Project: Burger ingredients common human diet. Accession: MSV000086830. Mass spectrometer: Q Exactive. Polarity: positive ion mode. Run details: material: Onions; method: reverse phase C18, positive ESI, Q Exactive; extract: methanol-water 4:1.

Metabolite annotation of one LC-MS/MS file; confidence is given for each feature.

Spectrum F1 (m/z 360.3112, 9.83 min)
57.070, 32; 62.061, 999 C2H8NO+; 69.070, 35; 71.086, 28; 81.070, 57 C6H9+; 83.086, 40 C6H11+; 95.086, 67 C7H11+; 109.101, 38; 113.042, 21; 123.117, 22; 133.102, 27; 165.960, 21; 279.233, 26; 324.290, 635 C20H38NO2+ (loss of 2 H2O); 325.273, 101 C20H37O3+ (loss of H2O + NH3); 342.301, 202 C20H40NO3+ (loss of H2O)
ID: C20H42NO4+; most likely C20H41NO4 as [M+H]+. No structure assigned.
Possible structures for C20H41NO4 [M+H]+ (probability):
- 9,10-dihydroxy-N-(2-hydroxyethyl)octadecanamide, CCCCCCCCC(O)C(O)CCCCCCCC(=O)NCCO 11%
- something else 89%

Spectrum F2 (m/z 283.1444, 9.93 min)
81.070, 47 C6H9+; 83.086, 27; 93.070, 37; 95.086, 59 C7H11+; 96.081, 927 C6H10N+; 108.081, 119 C7H10N+; 109.101, 59 C8H13+; 110.097, 180 C7H12N+; 118.065, 72 C8H8N+; 130.065, 544 C9H8N+; 144.081, 106 C10H10N+; 146.060, 606 C9H8NO+; 154.087, 238 C8H12NO2+; 188.071, 999 C11H10NO2+ (loss of C6H9N); 207.861, 28; 213.888, 34; 231.898, 32; 237.141, 51; 247.169, 49; 265.181, 35; 265.213, 27; 283.145, 897 precursor
ID: C17H19N2O2+; most likely C17H18N2O2 as [M+H]+. No structure assigned.
Possible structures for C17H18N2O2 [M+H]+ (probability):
- 2-(2,5-dimethylpyrrol-1-yl)-3-(1H-indol-3-yl)propanoic acid, Cc1ccc(C)n1C(Cc1c[nH]c2ccccc12)C(=O)O 48%
- 2-(3,4-dimethylpyrrol-1-yl)-3-(1H-indol-3-yl)propanoic acid, Cc1cn(C(Cc2c[nH]c3ccccc23)C(=O)O)cc1C 5%
- something else 47%

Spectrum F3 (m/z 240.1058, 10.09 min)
55.018, 173 C3H3O+; 57.071, 20; 58.995, 36 C2H3S+; 69.070, 27; 73.011, 308 C3H5S+; 81.070, 24; 83.086, 35 C6H11+; 96.081, 526 C6H10N+; 99.027, 59 C5H7S+; 105.001, 27; 135.104, 45; 136.112, 328 C9H14N+; 145.032, 716 C6H9O2S+ (loss of C6H9N); 147.048, 41 C6H11O2S+ (loss of C6H7N); 160.113, 25; 163.148, 63; 168.084, 53 C9H14NS+ (loss of C3H4O2); 181.159, 49; 194.100, 235 C11H16NS+ (loss of CH2O2); 212.073, 24; 237.239, 22; 240.106, 999 precursor
ID: Composition C12H18NO2S+; not identified further. Class: Carboxylic acids and derivatives.

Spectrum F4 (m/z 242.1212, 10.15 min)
58.996, 100 C2H3S+; 86.990, 177 C3H3OS+; 96.081, 310 C6H10N+; 105.001, 314 C3H5O2S+; 131.974, 24; 147.048, 999 C6H11O2S+ (loss of C6H9N); 159.969, 44; 242.121, 243 precursor
ID: Ion C12H20NO2S+; neutral C12H19NO2S, RDBE 4; structure open.

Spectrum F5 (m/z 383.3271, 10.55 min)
62.061, 359 C2H8NO+; 69.070, 28; 71.086, 85 C5H11+; 95.086, 50 C7H11+; 95.131, 33; 99.081, 72 C6H11O+; 161.133, 37; 222.186, 206 C14H24NO+; 240.195, 273 C14H26NO2+; 259.205, 38; 279.709, 35; 320.258, 999 C20H34NO2+ (loss of C2H9NO); 338.269, 545 C20H36NO3+ (loss of C2H7N)
ID: Best ion formula, uncertain: C22H43N2O3+.

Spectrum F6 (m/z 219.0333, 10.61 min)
73.011, 24; 79.055, 25; 99.027, 53 C5H7S+; 106.999, 35; 112.034, 76; 113.042, 999 C6H9S+; 114.050, 119; 121.102, 27; 123.117, 21; 145.014, 504 C6H9S2+ (loss of C3H6S); 219.034, 51 precursor
ID: Composition C9H15S3+; not identified further.
Possible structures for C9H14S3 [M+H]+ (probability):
- 2-[(prop-2-enyldisulfanyl)methyl]-3,4-dihydro-2H-thiopyran, C=CCSSCC1CCC=CS1 10%
- 3-[(prop-2-enyldisulfanyl)methyl]-3,4-dihydro-2H-thiopyran, C=CCSSCC1CC=CSC1 4%
- something else 86%

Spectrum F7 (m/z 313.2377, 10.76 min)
67.055, 287 C5H7+; 69.070, 447 C5H9+; 71.086, 278 C5H11+; 81.070, 410 C6H9+; 85.101, 309 C6H13+; 93.070, 311 C7H9+; 95.086, 414 C7H11+; 97.101, 162 C7H13+; 99.080, 247 C6H11O+; 107.086, 255 C8H11+; 109.101, 215 C8H13+; 113.096, 278 C7H13O+; 121.101, 322 C9H13+; 125.096, 175 C8H13O+; 139.112, 448 C9H15O+; 141.127, 257; 147.117, 190 C11H15+; 151.112, 173 C10H15O+; 185.118, 193; 277.216, 829 C18H29O2+ (loss of 2 H2O); 295.227, 999 C18H31O3+ (loss of H2O); 313.237, 217 precursor
ID: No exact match. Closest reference: FA 18:1;O2 ([M+H-H2O]+ 297.2424), shifted by +15.9949 (+O). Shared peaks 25, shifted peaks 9. Ion formula C18H33O4+. Reads as an extra oxygen (hydroxylated or oxidized form). The formula is firmer than the structure.

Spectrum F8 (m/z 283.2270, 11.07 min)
55.055, 101 C4H7+; 57.070, 412 C4H9+; 67.055, 300 C5H7+; 69.070, 261 C5H9+; 71.086, 284 C5H11+; 81.070, 553 C6H9+; 83.086, 321 C6H11+; 85.101, 174 C6H13+; 93.070, 126 C7H9+; 95.086, 919 C7H11+; 97.101, 170 C7H13+; 107.086, 160 C8H11+; 109.101, 570 C8H13+; 111.117, 101 C8H15+; 121.101, 231 C9H13+; 123.117, 221 C9H15+; 135.117, 269 C10H15+; 149.133, 112 C11H17+; 183.175, 181 C12H23O+; 223.206, 379 C15H27O+ (loss of C2H4O2); 247.242, 98; 283.227, 999 precursor
ID: Composition C17H31O3+; not identified further.
